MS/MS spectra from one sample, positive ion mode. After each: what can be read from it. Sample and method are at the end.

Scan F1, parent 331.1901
dominant (>50%): 331.1895 [C20H27O4+ (precursor)]
major (15-50%): 81.0704 [C6H9+] 107.0858 [C8H11+] 163.0753 [C10H11O2+] 203.1066 [C13H15O2+] 243.1738 263.1278 267.1740 [C19H23O+] 269.1894 [C19H25O+] 285.1845 [C19H25O2+] 287.2000 315.1949
minor (4-15%): 69.0704 [C5H9+] 93.0702 [C7H9+] 95.0860 [C7H11+] 109.1014 [C8H13+] 121.0649 [C8H9O+] 121.1012 123.1168 133.1012 135.0803 [C9H11O+] 147.0803 149.0960 161.0959 [C11H13O+] 175.1116 [C12H15O+] 177.0907 [C11H13O2+] 225.1634 227.1428
What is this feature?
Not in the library, but it fragments like 9-hydroxy-1,4a-dimethyl-7-propan-2-yl-2,3,4,9,10,10a-hexahydrophenanthrene-1-carboxylic acid (CC(C)c1ccc2c(c1)C(O)CC1C(C)(C(=O)O)CCCC21C) offset by +13.9793 = +O -H2. That gives C20H26O4 ([M+H]+). The scaffold is a hypothesis. Elutes at 402 s.

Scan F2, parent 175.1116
dominant (>50%): 175.1116 [C12H15O+ (precursor)]
minor (4-15%): 91.0546 [C7H7+] 93.0703 [C7H9+] 95.0858 [C7H11+] 104.0709 105.0701 [C8H9+] 107.0858 [C8H11+] 119.0855 [C9H11+] 121.0648 [C8H9O+] 121.1013 133.0648 [C9H9O+] 133.1012 146.0727 [C10H10O+•] 147.0804 147.1166 148.0965 160.0881 [C11H12O+•]
trace (<4%): 57.0342 [C3H5O+] 69.0705 [C5H9+] 81.0702 [C6H9+] 83.0861 [C6H11+] 128.0707 131.0858 145.0285 149.0235 157.1011 158.0814 159.0799 [C11H11O+]
Identity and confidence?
Composition C12H15O+; not identified further. Elutes at 403 s.

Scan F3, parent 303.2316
dominant (>50%): 149.0961 303.2310 [C20H31O2+ (precursor)]
major (15-50%): 69.0705 [C5H9+] 81.0704 [C6H9+] 93.0702 [C7H9+] 95.0859 [C7H11+] 105.0702 [C8H9+] 107.0857 [C8H11+] 109.1014 [C8H13+] 119.0856 [C9H11+] 121.1013 123.1169 133.1012 137.0961 [C9H13O+] 147.1168 163.1118 [C11H15O+] 175.1116 [C12H15O+] 189.1272 [C13H17O+] 199.1478 [C15H19+] 241.1946 [C18H25+] 255.2107 [C19H27+] 259.2052 [C18H27O+] 285.2204 287.2000 [C19H27O2+]
minor (4-15%): 145.1012 159.1170 173.1323 273.2208 [C19H29O+]
Identity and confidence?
Composition C20H31O2+; not identified further. Elutes at 406 s.

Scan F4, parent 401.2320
dominant (>50%): 145.0647 [C10H9O+]
major (15-50%): 81.0704 [C6H9+] 123.1169 145.1008 187.1116 [C13H15O+] 283.2053 [C20H27O+]
minor (4-15%): 67.0548 [C5H7+] 74.0970 95.0859 [C7H11+] 101.0237 [C4H5O3+] 121.1014 124.1202 131.0855 146.0680 147.0807 159.1167 161.0959 [C11H13O+] 173.0961 [C12H13O+] 195.1166 [C15H15+] 201.1273 [C14H17O+] 265.1947 [C20H25+] 284.2086 401.2318 [C24H33O5+ (precursor)]
trace (<4%): 117.0699 183.1166 209.1326
Annotation?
Composition C24H33O5+; not identified further. Elutes at 407 s.

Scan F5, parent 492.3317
dominant (>50%): 74.0970
major (15-50%): 123.1169 145.0648 [C10H9O+] 283.2054 [C20H27O+] 401.2318
minor (4-15%): 57.0705 [C4H9+] 75.1002 81.0704 [C6H9+] 145.1010 147.0804 161.0959 [C11H13O+] 173.0960 [C12H13O+] 187.1116 [C13H15O+] 201.1274 [C14H17O+] 265.1945 [C20H25+] 284.2087 402.2353
trace (<4%): 95.0859 109.1013 137.0595 146.0681 213.1273
Which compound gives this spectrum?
Composition C28H46NO6+; not identified further. Elutes at 407 s.

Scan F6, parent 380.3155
dominant (>50%): 74.0970 [C4H12N+] 95.0495 [C6H7O+] 191.1792 [C14H23+]
major (15-50%): 76.0762 [C3H10NO+] 95.0859 [C7H11+] 141.0908 [C8H13O2+] 192.1827 243.2104 287.2365 [C20H31O+] 305.2473 [C20H33O2+]
minor (4-15%): 57.0706 [C4H9+] 58.0657 [C3H8N+] 69.0705 [C5H9+] 81.0703 [C6H9+] 101.0600 [C5H9O2+] 107.0858 [C8H11+] 109.1014 [C8H13+] 119.0858 [C9H11+] 121.1013 123.1170 135.1168 137.1325 [C10H17+] 155.1065 [C9H15O2+] 167.1066 [C10H15O2+] 189.1635 [C14H21+] 261.2213 [C18H29O+] 269.2258 [C20H29+] 380.3167 [C23H42NO3+ (precursor)]
What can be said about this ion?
Best ion formula, uncertain: C23H42NO3+. Elutes at 410 s.

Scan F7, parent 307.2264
dominant (>50%): 81.0703 [C6H9+] 93.0702 [C7H9+] 95.0858 [C7H11+] 107.0857 [C8H11+] 109.1014 [C8H13+] 121.1013 135.1168 151.1117 [C10H15O+] 173.1324 191.1790 [C14H23+] 289.2156 [C19H29O2+]
major (15-50%): 69.0705 [C5H9+] 85.0652 [C5H9O+] 99.0808 [C6H11O+] 105.0701 [C8H9+] 113.0962 [C7H13O+] 119.0857 [C9H11+] 123.1170 131.0857 133.1012 145.1012 147.1166 159.1165 161.1328 [C12H17+] 185.1324 187.1480 [C14H19+] 259.2051 [C18H27O+] 307.2244 [C19H31O3+ (precursor)]
Which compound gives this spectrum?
Composition C19H31O3+; not identified further. Elutes at 410 s.

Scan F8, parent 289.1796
dominant (>50%): 109.1015 [C8H13+] 289.1785 [C18H25O3+ (precursor)]
major (15-50%): 69.0704 [C5H9+] 81.0704 [C6H9+] 93.0703 [C7H9+] 95.0859 [C7H11+] 105.0701 [C8H9+] 107.0857 [C8H11+] 119.0858 [C9H11+] 121.1013 123.0442 123.1167 133.1011 135.0805 [C9H11O+] 135.1172 145.1013 147.0804 147.1168 159.1168 161.0600 161.1324 [C12H17+] 173.1326 175.1119 [C12H15O+] 185.1325 227.1427 245.1538
minor (4-15%): 97.0651 131.0855
Best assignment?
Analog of 7-ethenyl-1,4a,7-trimethyl-6-oxo-2,3,4,8,8a,9,10,10a-octahydrophenanthrene-1-carboxylic acid (C=CC1(C)CC2CCC3C(C)(C(=O)O)CCCC3(C)C2=CC1=O); mass difference -28.0313, -C2H4. Formula C18H24O3, [M+H]+. The scaffold is a hypothesis. Elutes at 411 s.

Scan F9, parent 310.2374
dominant (>50%): 60.0451 [C2H6NO+] 250.2163 [C16H28NO+]
major (15-50%): 95.0859 [C7H11+] 109.1015 [C8H13+] 185.0961 191.1793 [C14H23+] 251.2218 267.1740
minor (4-15%): 69.0705 [C5H9+] 74.0969 [C4H12N+] 81.0704 [C6H9+] 83.0860 [C6H11+] 93.0703 [C7H9+] 107.0493 [C7H7O+] 107.0857 [C8H11+] 121.1012 123.1169 133.1015 135.1169 137.0594 [C8H9O2+] 137.1325 [C10H17+] 145.0644 [C10H9O+] 159.0804 [C11H11O+] 192.1822 211.1120 225.1275 233.1898 [C16H25O+] 251.1752
What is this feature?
Composition C18H32NO3+; not identified further. Elutes at 418 s.

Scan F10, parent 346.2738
dominant (>50%): 95.0859 [C7H11+] 96.0812 [C6H10N+] 107.0858 [C8H11+] 121.1012 346.2742 [C22H36NO2+ (precursor)]
major (15-50%): 69.0704 [C5H9+] 81.0704 [C6H9+] 93.0703 [C7H9+] 105.0700 [C8H9+] 109.1014 [C8H13+] 119.0856 [C9H11+] 123.1168 133.1011 135.1169 138.0910 [C8H12NO+] 145.1008 147.1166 159.1168 161.1322 [C12H17+] 171.1168 173.1324 177.1637 [C13H21+] 189.1635 [C14H21+] 229.1949 [C17H25+] 285.1845 303.1944 304.2632 [C20H34NO+] 332.1979
Identity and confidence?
Composition C22H36NO2+; not identified further. Elutes at 419 s.

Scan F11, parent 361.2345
dominant (>50%): 361.2354 [C20H34NaO4+ (precursor)]
major (15-50%): 107.0858 [C8H11+] 121.1013
minor (4-15%): 60.0451 69.0705 [C5H9+] 74.0971 81.0704 [C6H9+] 93.0705 [C7H9+] 95.0859 [C7H11+] 105.0702 [C8H9+] 109.0650 [C7H9O+] 109.1014 [C8H13+] 119.0855 [C9H11+] 123.1169 131.0856 133.1013 135.0804 [C9H11O+] 135.1166 145.1011 147.0806 147.1167 149.0959 159.1165 161.1326 [C12H17+] 173.1333 185.1324 [C14H17+] 191.1796 [C14H23+] 199.1475
What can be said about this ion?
Ion C20H34NaO4+, likely [M+Na]+ of C20H34O4; structure open. Elutes at 419 s.

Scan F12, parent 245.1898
dominant (>50%): 109.1014 [C8H13+] 121.0649 [C8H9O+] 245.1894 [C17H25O+ (precursor)]
major (15-50%): 93.0701 [C7H9+] 95.0860 [C7H11+] 149.0962
minor (4-15%): 67.0548 [C5H7+] 81.0704 [C6H9+] 91.0545 [C7H7+] 97.1014 [C7H13+] 105.0702 [C8H9+] 107.0857 [C8H11+] 119.0855 [C9H11+] 121.1014 122.0684 123.0441 123.0805 [C8H11O+] 124.0867 133.1012 135.0804 [C9H11O+] 143.0853 [C11H11+] 145.1013 159.1166 163.1120 [C11H15O+] 171.1159 199.1480 [C15H19+] 201.1630 227.1796 [C17H23+]
Best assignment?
Composition C17H25O+; not identified further. Elutes at 421 s.

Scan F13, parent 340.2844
dominant (>50%): 137.0596 [C8H9O2+]
major (15-50%): 109.1015 [C8H13+]
minor (4-15%): 69.0704 [C5H9+] 74.0969 81.0704 [C6H9+] 93.0702 [C7H9+] 95.0860 [C7H11+] 105.0699 [C8H9+] 107.0858 [C8H11+] 119.0856 [C9H11+] 121.1015 131.0856 133.1012 135.1167 138.0628 145.1011 147.1168 157.1013 159.1162 171.1166 175.0753 183.1171 [C14H15+] 190.1227 197.1326 282.0886 283.2058 310.0822 328.0936
Annotation?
Ion C20H38NO3+, likely [M+NH4]+ of C20H34O3; structure open. Elutes at 423 s.

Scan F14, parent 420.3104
dominant (>50%): 74.0970
minor (4-15%): 57.0705 [C4H9+] 75.1002 269.1896 329.2106 347.2212 [C21H31O4+]
trace (<4%): 348.2252
What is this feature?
Composition C25H42NO4+; not identified further. Likely class: Prenol lipids. Elutes at 425 s.

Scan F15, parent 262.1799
dominant (>50%): 262.1798 [C16H24NO2+ (precursor)]
major (15-50%): 124.0394 [C6H6NO2+]
minor (4-15%): 138.0549 [C7H8NO2+] 166.0862 [C9H12NO2+] 192.1017 [C11H14NO2+]
trace (<4%): 55.0549 [C4H7+] 69.0705 [C5H9+] 81.0704 95.0859 97.1015 [C7H13+] 125.0429 152.0706 [C8H10NO2+] 164.0701 167.0900 193.1050
What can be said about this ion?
Ion C16H24NO2+, likely [M+H]+ of C16H23NO2; structure open. Elutes at 426 s.
Ranked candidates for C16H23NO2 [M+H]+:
  C=CC1(C)CC(C)CC(C)C1c1c(O)cc[nH]c1=O (0.32)
  deoxy-PF1140, CC1CC(C)C2c3c(ccnc3O)OC(C)C2(C)C1 (0.22)
  Hypocrellutin B, CC1CC(C)C2c3c(cc[nH]c3=O)OC(C)(C1)C2C (0.05)
  CC=C(C)CC(C)CC(C)=Cc1c(O)cc[nH]c1=O (0.05)
  something else (0.36)

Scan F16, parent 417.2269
dominant (>50%): 203.1065 [C13H15O2+]
major (15-50%): 74.0970 204.1101
minor (4-15%): 57.0706 [C4H9+] 67.0549 [C5H7+] 69.0704 [C5H9+] 71.0861 [C5H11+] 81.0704 [C6H9+] 83.0861 [C6H11+] 93.0703 [C7H9+] 95.0859 [C7H11+] 105.0701 [C8H9+] 107.0857 [C8H11+] 109.1014 [C8H13+] 119.0858 [C9H11+] 121.1013 123.1168 133.1009 135.1169 175.0755 [C11H11O2+] 175.1115 [C12H15O+] 189.0904 [C12H13O2+] 215.1066 [C14H15O2+] 217.1223 [C14H17O2+] 257.1899 [C18H25O+] 299.2007 [C20H27O2+]
trace (<4%): 55.0549 147.0806
Which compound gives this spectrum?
Ion C24H33O6+, likely [M+H]+ of C24H32O6; structure open. Elutes at 430 s.

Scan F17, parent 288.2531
dominant (>50%): 88.0761 [C4H10NO+]
major (15-50%): 70.0657 [C4H8N+] 106.0865 [C4H12NO2+] 227.2004 [C14H27O2+]
minor (4-15%): 57.0706 [C4H9+] 69.0705 [C5H9+] 81.0704 [C6H9+] 89.0794 95.0859 [C7H11+] 107.0855 [C8H11+] 109.1014 [C8H13+] 121.1013 135.1169 149.1324 163.1481 191.1794 228.2039 288.2526 [C16H34NO3+ (precursor)]
trace (<4%): 93.0703 119.0856 123.1170 133.1014 145.1011 147.1169 159.1167 161.0596 227.1448 245.1537
Best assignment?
Formula C16H33NO3, ion [M+H]+. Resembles Lauryl diethanolamide (CCCCCCCCCCCC(=O)N(CCO)CCO) but not peak for peak; possibly an isomer. The spectrum does not place double bonds or branches. Belongs to Lipids and lipid-like molecules / Fatty Acyls. Elutes at 436 s.

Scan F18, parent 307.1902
dominant (>50%): 193.0858 [C11H13O3+] 289.1795 [C18H25O3+] 307.1899 [C18H27O4+ (precursor)]
major (15-50%): 261.1846 [C17H25O2+]
minor (4-15%): 95.0859 [C7H11+] 127.0754 [C7H11O2+] 135.1167 179.1064 [C11H15O2+] 192.1142 194.0894 262.1880 290.1828
trace (<4%): 57.0705 [C4H9+] 60.0450 79.0548 81.0703 [C6H9+] 85.0652 [C5H9O+] 93.0703 [C7H9+] 107.0858 [C8H11+] 150.0675 193.1196
Annotation?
Ion C18H27O4+, likely [M+H]+ of C18H26O4; structure open. Elutes at 437 s.

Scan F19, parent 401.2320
dominant (>50%): 74.0970 145.0648 [C10H9O+]
major (15-50%): 81.0705 [C6H9+] 123.1170 145.1010 147.0807 187.1118 [C13H15O+] 283.2054 [C20H27O+]
minor (4-15%): 57.0705 [C4H9+] 67.0548 [C5H7+] 69.0706 [C5H9+] 93.0705 [C7H9+] 95.0860 [C7H11+] 101.0236 [C4H5O3+] 105.0702 [C8H9+] 107.0859 [C8H11+] 109.1014 [C8H13+] 119.0856 [C9H11+] 121.1015 131.0856 146.0681 159.0803 [C11H11O+] 159.1168 161.0961 [C11H13O+] 171.1169 173.0960 [C12H13O+] 201.1277 [C14H17O+] 265.1953 [C20H25+]
Best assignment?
Composition C24H33O5+; not identified further. Elutes at 438 s.

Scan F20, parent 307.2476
dominant (>50%): 71.0861 [C5H11+] 89.0602 [C4H9O2+]
major (15-50%): 57.0706 [C4H9+] 133.0855
minor (4-15%): 69.0705 [C5H9+] 74.0967 81.0704 [C6H9+] 85.0653 [C5H9O+] 90.0635 93.0703 [C7H9+] 95.0860 [C7H11+] 105.0700 [C8H9+] 107.0858 [C8H11+] 109.0648 [C7H9O+] 109.1016 [C8H13+] 119.0855 [C9H11+] 121.1013 123.1168 131.0851 133.1009 145.1013 195.1208 265.1801 289.1788
trace (<4%): 107.0702 111.0804 159.1162 173.1320
Identity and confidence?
Ion C16H35O5+, likely [M+H]+ of C16H34O5; structure open. Elutes at 443 s.
Ranked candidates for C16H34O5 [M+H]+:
  CCCCCCCCOCCOCCOCCOCCO (0.42)
  something else (0.58)

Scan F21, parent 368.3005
dominant (>50%): 89.0602 [C4H9O2+]
major (15-50%): 57.0706 [C4H9+] 71.0861 [C5H11+] 74.0970 133.0860
minor (4-15%): 69.0706 [C5H9+] 73.0654 [C4H9O+] 81.0703 [C6H9+] 90.0635 93.0703 [C7H9+] 95.0859 [C7H11+] 105.0701 [C8H9+] 107.0859 [C8H11+] 109.1015 [C8H13+] 119.0858 [C9H11+] 121.1012 133.1009 145.1012 147.1167 150.0772 [C5H12NO4+] 159.1167 177.1120 [C8H17O4+] 183.1857 184.1887 239.1480 350.3240
trace (<4%): 55.0549 135.1171
Best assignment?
Composition C18H42NO6+; not identified further. Elutes at 445 s.

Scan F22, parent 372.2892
dominant (>50%): 74.0970 [C4H12N+]
major (15-50%): 149.0961
minor (4-15%): 57.0706 [C4H9+] 69.0705 [C5H9+] 81.0705 [C6H9+] 93.0703 [C7H9+] 95.0859 [C7H11+] 105.0702 [C8H9+] 107.0860 [C8H11+] 109.0651 [C7H9O+] 109.1018 [C8H13+] 119.0859 [C9H11+] 121.1011 123.1169 133.1014 135.1168 145.1011 147.0807 147.1172 159.1169 161.0962 [C11H13O+] 175.1117 [C12H15O+] 187.1116 [C13H15O+] 253.1946 [C19H25+] 267.1730 269.1895 [C19H25O+] 271.2049 281.1909
Identity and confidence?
Composition C24H38NO2+; not identified further. Elutes at 446 s.

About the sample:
Source given for the study: environmental samples
MS platform: Q Exactive HF
Preparation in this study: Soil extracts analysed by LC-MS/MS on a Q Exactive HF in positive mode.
Setting: forest
Method: positive mode LC-MS/MS, Q Exactive HF
Material: forest soil
Data set: Tuebingen Forest Soil Meta-Metabolome
